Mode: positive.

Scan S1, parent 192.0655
91.0543=8(C7H7+ (C3H3NO3 lost)) 117.0576=6 118.0650=28(C8H8N+ (C2H2O3 lost)) 130.0652=6(C9H8N+ (CH2O3 lost)) 146.0599=92(C9H8NO+ (CH2O2 lost)) 147.0677=13(C9H9NO+•) 148.0755=30(C9H10NO+ (CO2 lost)) 164.0705=14(C9H10NO2+ (CO lost)) 174.0549=58(C10H8NO2+ (H2O lost)) 192.0656=100(C10H10NO3+ (precursor))
ID: Ion formula C10H10NO3+; adduct and structure open. Estimated probability 1.00. It comes off at 177 s.

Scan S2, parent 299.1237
84.0806=21(C5H10N+) 87.0440=57(C4H7O2+) 160.0758=21(C10H10NO+ (C3H9NO5 lost)) 178.0864=30(C10H12NO2+ (C3H7NO4 lost)) 194.0810=66(C10H12NO3+ (C3H7NO3 lost)) 221.0917=31(C11H13N2O3+ (C2H6O3 lost)) 222.0757=93(C11H12NO4+ (C2H7NO2 lost)) 239.1022=53(C11H15N2O4+ (C2H4O2 lost)) 246.0763=35(C13H12NO4+ (2 H2O + NH3 lost)) 264.0860=100(C13H14NO5+ (H2O + NH3 lost))
ID: Ion formula C13H19N2O6+; adduct and structure open. Estimated probability 0.94. It comes off at 177 s.

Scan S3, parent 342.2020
70.0651=14(C4H8N+) 83.0602=7(C4H7N2+) 84.0806=5(C5H10N+) 93.0446=6(C5H5N2+) 95.0602=14(C5H7N2+) 110.0712=100(C5H8N3+) 112.0868=5(C5H10N3+) 156.0767=16(C6H10N3O2+ (C10H18O3 lost)) 296.1965=20(C15H26N3O3+ (CH2O2 lost)) 342.2016=89(C16H28N3O5+ (precursor))
ID: Likely formula C16H27N3O5 ([M+H]+, ion C16H28N3O5+). Estimated probability 0.88. It comes off at 178 s.
Possible structures for C16H27N3O5 [M+H]+ (probability): 16% O=C(CC(O)CCCCCCCO)NC(Cc1cnc[nH]1)C(=O)O (in silico); 84% not listed

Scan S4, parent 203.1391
69.0699=11(C5H9+ (C4H10N2O3 lost)) 70.0651=12(C4H8N+ (C5H11NO3 lost)) 86.0963=100(C5H12N+ (C4H7NO3 lost)) 116.0707=9(C5H10NO2+ (C4H9NO lost)) 203.1395=4(C9H19N2O3+ (precursor))
ID: Likely formula C9H18N2O3 ([M+H]+, ion C9H19N2O3+). Estimated probability 0.95. It comes off at 177 s.
Possible structures for C9H18N2O3 [M+H]+ (probability): 12% Ala-Ile, CCC(C)C(NC(=O)C(C)N)C(=O)O; 4% Ala-Leu, CC(C)CC(NC(=O)C(C)N)C(=O)O; 84% not listed

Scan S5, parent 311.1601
60.0445=4(C2H6NO+) 67.0542=5(C5H7+) 84.0807=46(C5H10N+) 85.0646=4(C5H9O+) 86.0962=7(C5H12N+) 125.0470=7(C6H7NO2+•) 126.0910=5(C7H12NO+ (C8H11NO4 lost)) 130.0863=10(C6H12NO2+ (C9H11NO3 lost)) 140.0704=26(C7H10NO2+ (C8H13NO3 lost)) 311.1596=100(C15H23N2O5+ (precursor))
ID: Likely formula C15H22N2O5 ([M+H]+, ion C15H23N2O5+). Estimated probability 0.97. It comes off at 179 s.
Possible structures for C15H22N2O5 [M+H]+ (probability): 7% COc1cn(CCCCC(NC(C)=O)C(=O)O)c(C)cc1=O (in silico); 3% CCc1c(O)c(=O)ccn1CCCCC(NC(C)=O)C(=O)O (in silico); 90% not listed

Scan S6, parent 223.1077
120.0807=100(C8H10N+ phenylalanine immonium) 166.0861=32(C9H12NO2+ (piece *NC(Cc1ccccc1)C(=O)O)) 177.1021=13(C10H13N2O+ (CH2O2 lost))
ID: Level 2: Glycyl-L-phenylalanine | C11H14N2O3 | [M+H]+ | c1ccccc1CC(NC(=O)CN)C(=O)O Stereochemistry is not determined. It comes off at 179 s.

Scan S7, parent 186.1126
69.0698=74(C5H9+ (C4H7NO3 lost)) 84.0443=13(C4H6NO+ (C5H10O2 lost)) 98.0599=10(C5H8NO+ (C4H8O2 lost)) 100.0392=90(C4H6NO2+ (C5H10O lost)) 101.0232=32(C4H5O3+ (C5H11N lost)) 118.0500=17(C4H8NO3+ (C5H8 lost)) 126.0549=14(C6H8NO2+ (C3H8O lost)) 130.0498=22(C5H8NO3+ (C4H8 lost)) 168.1014=18(C9H14NO2+ (H2O lost)) 186.1122=100(C9H16NO3+ (precursor))
ID: Ion formula C9H16NO3+; adduct and structure open. Estimated probability 0.92. It comes off at 172 s.

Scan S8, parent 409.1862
70.0651=22(C4H8N+) 84.0806=18(C5H10N+) 118.0649=14(C8H8N+) 144.0804=13(C10H10N+) 146.0596=59(C9H8NO+) 159.0914=13(C10H11N2+) 166.0722=11 188.0706=100(C11H10NO2+) 205.0965=58(C11H13N2O2+) 310.1755=16
ID: Ion formula C22H25N4O4+; adduct and structure open. Estimated probability 1.00. It comes off at 173 s.

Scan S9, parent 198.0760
55.0180=8(C3H3O+ (C6H9NO3 lost)) 70.0651=46(C4H8N+ (C5H4O4 lost)) 91.0631=4 114.0549=16(C5H8NO2+ (C4H4O2 lost)) 116.0704=9(C5H10NO2+ (C4H2O2 lost)) 124.0755=19(C7H10NO+ (C2H2O3 lost)) 126.9554=4 152.0705=7(C8H10NO2+ (CH2O2 lost)) 170.0806=14(C8H12NO3+ (CO lost)) 198.0759=100(C9H12NO4+ (precursor))
ID: Ion formula C9H12NO4+; adduct and structure open. Estimated probability 1.00. It comes off at 173 s.

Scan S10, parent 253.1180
60.0445=72(C2H6NO+ (C10H11NO3 lost)) 120.0807=100(C8H10N+ (C4H7NO4 lost)) 166.0861=72(C9H12NO2+ (C3H5NO2 lost)) 207.1126=18(C11H15N2O2+ (CH2O2 lost)) 235.1067=6(C12H15N2O3+ (H2O lost)) 253.1177=23(C12H17N2O4+ (precursor))
ID: Level 3: C12H16N2O4 | [M+H]+ | Ser-phe or isomer | NC(CO)C(=O)NC(Cc1ccccc1)C(=O)O. It comes off at 170 s.

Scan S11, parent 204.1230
69.0698=58(C5H9+ (C4H9NO4 lost)) 84.0442=24(C4H6NO+ (C5H12O3 lost)) 86.0962=27(C5H12N+ (C4H6O4 lost)) 100.0392=100(C4H6NO2+ (C5H12O2 lost)) 101.0232=15(C4H5O3+ (C5H13NO lost)) 126.0548=20(C6H8NO2+ (C3H10O2 lost)) 138.0548=14(C7H8NO2+ (C2H10O2 lost)) 168.1019=16(C9H14NO2+ (2 H2O lost)) 186.1123=80(C9H16NO3+ (H2O lost)) 204.1226=18(C9H18NO4+ (precursor))
ID: Ion formula C9H18NO4+; adduct and structure open. Likely class: Fatty Acyls. Estimated probability 1.00. It comes off at 169 s.

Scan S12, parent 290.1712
72.0807=61(C4H10N+) 74.0600=84(C3H8NO+) 86.0599=44(C4H8NO+) 86.0963=89(C5H12N+) 113.0707=39(C5H9N2O+ (C7H15NO4 lost)) 118.0862=33(C5H12NO2+ (C7H12N2O3 lost)) 131.0816=77(C5H11N2O2+ (C7H13NO3 lost)) 132.1019=49(C6H14NO2+ (C6H10N2O3 lost)) 159.0763=100(C6H11N2O3+ (C6H13NO2 lost)) 272.1598=24(C12H22N3O4+ (H2O lost))
ID: Likely formula C12H23N3O5 ([M+H]+, ion C12H24N3O5+). Estimated probability 0.98. It comes off at 177 s.
Possible structures for C12H23N3O5 [M+H]+ (probability): 15% Gly-Thr-Leu, CC(C)CC(NC(=O)C(NC(=O)CN)C(C)O)C(=O)O; 3% Gly-Thr-Ile, CCC(C)C(NC(=O)C(NC(=O)CN)C(C)O)C(=O)O; 82% not listed

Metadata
Organism: Mus musculus
MS platform: Q Exactive
Preparation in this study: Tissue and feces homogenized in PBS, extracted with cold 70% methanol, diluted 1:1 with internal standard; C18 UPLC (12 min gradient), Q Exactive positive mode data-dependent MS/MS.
Material: cecum
Extract: 70% methanol
Project: BAAT knockout mouse metabolome
Tags: Mouse, bile acid, BAAT
